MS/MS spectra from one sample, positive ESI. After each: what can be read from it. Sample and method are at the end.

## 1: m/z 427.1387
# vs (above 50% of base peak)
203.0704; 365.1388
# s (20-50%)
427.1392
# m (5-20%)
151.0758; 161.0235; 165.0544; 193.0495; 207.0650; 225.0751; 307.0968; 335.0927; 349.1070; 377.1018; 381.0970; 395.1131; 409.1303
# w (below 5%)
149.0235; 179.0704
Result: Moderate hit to 11-Hydroxytephrosin, COc1cc2c(cc1OC)C1(O)C(=O)c3c(O)cc4c(c3OC1CO2)C=CC(C)(C)O4; C23H22O8 as [M+H]+. The formula is firmer than the structure. Class: Phenylpropanoids and polyketides > Isoflavonoids. Energy setting: 27.5.
Fragment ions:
  151.0758: C9H11O2+
  161.0235: C9H5O3+
  165.0544: C9H9O3+
  179.0704: C10H11O3+
  203.0704: C12H11O3+
  207.0650: C11H11O4+
  307.0968: C19H15O4+
  335.0927: C20H15O5+ loss of C3H8O3
  349.1070: C21H17O5+ loss of C2H6O3
  365.1388: C22H21O5+ loss of CH2O3
  427.1392: C23H23O8+ (precursor)

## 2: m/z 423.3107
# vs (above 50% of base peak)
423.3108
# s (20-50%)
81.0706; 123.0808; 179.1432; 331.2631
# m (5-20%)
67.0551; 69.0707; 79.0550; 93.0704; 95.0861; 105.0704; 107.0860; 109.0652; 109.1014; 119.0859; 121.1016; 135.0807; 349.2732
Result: Level 3: related to MG 18:3, with +C4H6O (+70.0419 Da). That gives C25H42O5 ([M+H]+). The link is tentative. Energy setting: 27.5.
Fragment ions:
  67.0551: C5H7+
  69.0707: C5H9+
  79.0550: C6H7+
  81.0706: C6H9+
  93.0704: C7H9+
  95.0861: C7H11+
  105.0704: C8H9+
  107.0860: C8H11+
  109.1014: C8H13+
  119.0859: C9H11+
  121.1016: C9H13+
  135.0807: C9H11O+
  179.1432: C12H19O+
  331.2631: C22H35O2+ loss of C3H8O3
  423.3108: C25H43O5+ (precursor)

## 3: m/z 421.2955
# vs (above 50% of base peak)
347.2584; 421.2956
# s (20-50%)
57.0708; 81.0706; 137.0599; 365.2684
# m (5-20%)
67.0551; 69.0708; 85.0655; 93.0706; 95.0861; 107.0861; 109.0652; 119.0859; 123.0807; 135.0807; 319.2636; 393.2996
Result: Composition C25H41O5+; not identified further. Estimated probability 0.98. Energy setting: 27.5.
Fragment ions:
  57.0708: C4H9+
  67.0551: C5H7+
  69.0708: C5H9+
  81.0706: C6H9+
  85.0655: C5H9O+
  93.0706: C7H9+
  95.0861: C7H11+
  107.0861: C8H11+
  109.0652: C7H9O+
  119.0859: C9H11+
  123.0807: C8H11O+
  135.0807: C9H11O+
  137.0599: C8H9O2+
  319.2636: C21H35O2+
  347.2584: C22H35O3+ loss of C3H6O2
  365.2684: C22H37O4+ loss of C3H4O
  393.2996: C24H41O4+ loss of CO
  421.2956: C25H41O5+ (precursor)

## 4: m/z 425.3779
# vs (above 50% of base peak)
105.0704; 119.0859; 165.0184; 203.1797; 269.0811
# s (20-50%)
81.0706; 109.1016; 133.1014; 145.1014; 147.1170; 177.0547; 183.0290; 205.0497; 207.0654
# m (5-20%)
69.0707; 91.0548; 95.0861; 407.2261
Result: Composition C30H49O+; not identified further. Estimated probability 0.99. Energy setting: 27.5.
Fragment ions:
  69.0707: C5H9+
  81.0706: C6H9+
  91.0548: C7H7+
  95.0861: C7H11+
  105.0704: C8H9+
  109.1016: C8H13+
  119.0859: C9H11+
  133.1014: C10H13+
  145.1014: C11H13+
  147.1170: C11H15+
  203.1797: C15H23+

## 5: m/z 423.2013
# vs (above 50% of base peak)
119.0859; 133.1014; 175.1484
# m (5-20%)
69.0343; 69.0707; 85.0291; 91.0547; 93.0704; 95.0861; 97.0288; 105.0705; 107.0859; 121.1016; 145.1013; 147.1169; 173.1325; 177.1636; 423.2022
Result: Composition C22H31O8+; not identified further. Estimated probability 0.97. Energy setting: 27.5.
Fragment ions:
  69.0343: C4H5O+
  69.0707: C5H9+
  85.0291: C4H5O2+
  91.0547: C7H7+
  93.0704: C7H9+
  95.0861: C7H11+
  97.0288: C5H5O2+
  105.0705: C8H9+
  107.0859: C8H11+
  119.0859: C9H11+
  121.1016: C9H13+
  133.1014: C10H13+
  145.1013: C11H13+
  147.1169: C11H15+
  173.1325: C13H17+
  175.1484: C13H19+
  177.1636: C13H21+
  423.2022: C22H31O8+ (precursor)

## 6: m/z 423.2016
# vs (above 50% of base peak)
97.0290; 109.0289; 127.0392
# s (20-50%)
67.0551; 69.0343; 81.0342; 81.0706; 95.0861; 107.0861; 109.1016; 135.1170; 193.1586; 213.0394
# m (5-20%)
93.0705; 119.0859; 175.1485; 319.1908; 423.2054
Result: Composition C22H31O8+; not identified further. Estimated probability 0.98. Energy setting: 27.5.
Fragment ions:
  67.0551: C5H7+
  69.0343: C4H5O+
  81.0342: C5H5O+
  81.0706: C6H9+
  93.0705: C7H9+
  95.0861: C7H11+
  97.0290: C5H5O2+
  107.0861: C8H11+
  109.0289: C6H5O2+
  109.1016: C8H13+
  119.0859: C9H11+
  127.0392: C6H7O3+
  135.1170: C10H15+
  175.1485: C13H19+
  193.1586: C13H21O+
  213.0394: C9H9O6+
  319.1908: C19H27O4+
  423.2054: C22H31O8+ (precursor)

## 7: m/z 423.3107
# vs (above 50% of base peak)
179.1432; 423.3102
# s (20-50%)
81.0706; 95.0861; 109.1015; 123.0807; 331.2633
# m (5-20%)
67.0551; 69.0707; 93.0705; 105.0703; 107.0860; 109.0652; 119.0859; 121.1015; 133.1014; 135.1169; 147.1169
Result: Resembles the [M+H]+ spectrum of MG 18:3 (m/z 353.2686); the precursor differs by +C4H6O. Ion C25H43O5+, neutral C25H42O5. The scaffold is a hypothesis. Energy setting: 27.5.
Fragment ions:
  67.0551: C5H7+
  69.0707: C5H9+
  81.0706: C6H9+
  93.0705: C7H9+
  95.0861: C7H11+
  105.0703: C8H9+
  107.0860: C8H11+
  109.1015: C8H13+
  119.0859: C9H11+
  121.1015: C9H13+
  133.1014: C10H13+
  135.1169: C10H15+
  147.1169: C11H15+
  179.1432: C12H19O+
  331.2633: C22H35O2+ loss of C3H8O3
  423.3102: C25H43O5+ (precursor)

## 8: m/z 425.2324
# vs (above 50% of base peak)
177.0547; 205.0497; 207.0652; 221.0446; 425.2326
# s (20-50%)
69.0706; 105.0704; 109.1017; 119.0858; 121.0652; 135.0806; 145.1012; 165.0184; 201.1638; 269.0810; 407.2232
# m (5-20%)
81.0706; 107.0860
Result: Composition C26H33O5+; not identified further. Estimated probability 1.00. Energy setting: 27.5.
Fragment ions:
  69.0706: C5H9+
  81.0706: C6H9+
  105.0704: C8H9+
  107.0860: C8H11+
  109.1017: C8H13+
  119.0858: C9H11+
  121.0652: C8H9O+
  135.0806: C9H11O+
  145.1012: C11H13+
  165.0184: C8H5O4+
  177.0547: C10H9O3+
  201.1638: C15H21+
  205.0497: C11H9O4+
  207.0652: C11H11O4+
  221.0446: C11H9O5+
  269.0810: C16H13O4+
  407.2232: C26H31O4+ loss of H2O
  425.2326: C26H33O5+ (precursor)

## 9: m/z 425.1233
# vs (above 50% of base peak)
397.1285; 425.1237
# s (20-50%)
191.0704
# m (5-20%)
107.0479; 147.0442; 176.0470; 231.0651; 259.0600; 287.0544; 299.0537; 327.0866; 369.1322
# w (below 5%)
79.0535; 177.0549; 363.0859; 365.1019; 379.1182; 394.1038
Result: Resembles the [M+H-H2O]+ spectrum of 11-Hydroxytephrosin (COc1cc2c(cc1OC)C1(O)C(=O)c3c(O)cc4c(c3OC1CO2)C=CC(C)(C)O4, m/z 409.1282); the precursor differs by +O. Ion formula C23H21O8+. The scaffold is a hypothesis. Energy setting: 27.5.
Fragment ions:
  147.0442: C9H7O2+
  177.0549: C10H9O3+
  191.0704: C11H11O3+
  231.0651: C13H11O4+
  259.0600: C14H11O5+
  363.0859: C21H15O6+ loss of C2H6O2
  365.1019: C21H17O6+ loss of C2H4O2
  379.1182: C22H19O6+ loss of CH2O2
  397.1285: C22H21O7+ loss of CO
  425.1237: C23H21O8+ (precursor)

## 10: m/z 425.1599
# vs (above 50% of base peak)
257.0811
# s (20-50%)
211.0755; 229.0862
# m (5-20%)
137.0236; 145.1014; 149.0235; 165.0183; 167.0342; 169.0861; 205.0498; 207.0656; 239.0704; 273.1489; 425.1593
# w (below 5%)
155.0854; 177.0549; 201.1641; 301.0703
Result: Likely formula C24H24O7 ([M+H]+, ion C24H25O7+). Estimated probability 0.81. Energy setting: 27.5.
Fragment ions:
  137.0236: C7H5O3+
  145.1014: C11H13+
  149.0235: C8H5O3+
  155.0854: C12H11+
  165.0183: C8H5O4+
  167.0342: C8H7O4+
  169.0861: C9H13O3+
  177.0549: C10H9O3+
  205.0498: C11H9O4+
  207.0656: C11H11O4+
  211.0755: C14H11O2+
  229.0862: C14H13O3+
  239.0704: C15H11O3+
  257.0811: C15H13O4+
  273.1489: C17H21O3+
  301.0703: C16H13O6+
  425.1593: C24H25O7+ (precursor)

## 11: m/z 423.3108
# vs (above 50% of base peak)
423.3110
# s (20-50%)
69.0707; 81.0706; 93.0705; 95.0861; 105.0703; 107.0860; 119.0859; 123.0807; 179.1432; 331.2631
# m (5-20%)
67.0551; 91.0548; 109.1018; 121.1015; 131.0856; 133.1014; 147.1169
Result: Composition C25H43O5+; not identified further. Estimated probability 0.98. Energy setting: 27.5.
Fragment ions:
  67.0551: C5H7+
  69.0707: C5H9+
  81.0706: C6H9+
  91.0548: C7H7+
  93.0705: C7H9+
  95.0861: C7H11+
  105.0703: C8H9+
  107.0860: C8H11+
  109.1018: C8H13+
  119.0859: C9H11+
  121.1015: C9H13+
  123.0807: C8H11O+
  131.0856: C10H11+
  133.1014: C10H13+
  147.1169: C11H15+
  179.1432: C12H19O+
  331.2631: C22H35O2+ loss of C3H8O3
  423.3110: C25H43O5+ (precursor)

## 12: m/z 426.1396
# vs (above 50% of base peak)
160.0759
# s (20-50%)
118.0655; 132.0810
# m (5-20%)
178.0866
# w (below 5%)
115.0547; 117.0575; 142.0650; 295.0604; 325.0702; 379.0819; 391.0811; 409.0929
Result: Composition C19H24NO10+; not identified further. Estimated probability 0.97. Energy setting: 27.5.
Fragment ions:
  118.0655: C8H8N+
  132.0810: C9H10N+
  160.0759: C10H10NO+
  178.0866: C10H12NO2+

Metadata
Study organism: Amorpha fruticosa
Instrument: Q Exactive
Project: Reference metabolome of Amorpha fruticosa, several tissues, redundant spectra removed
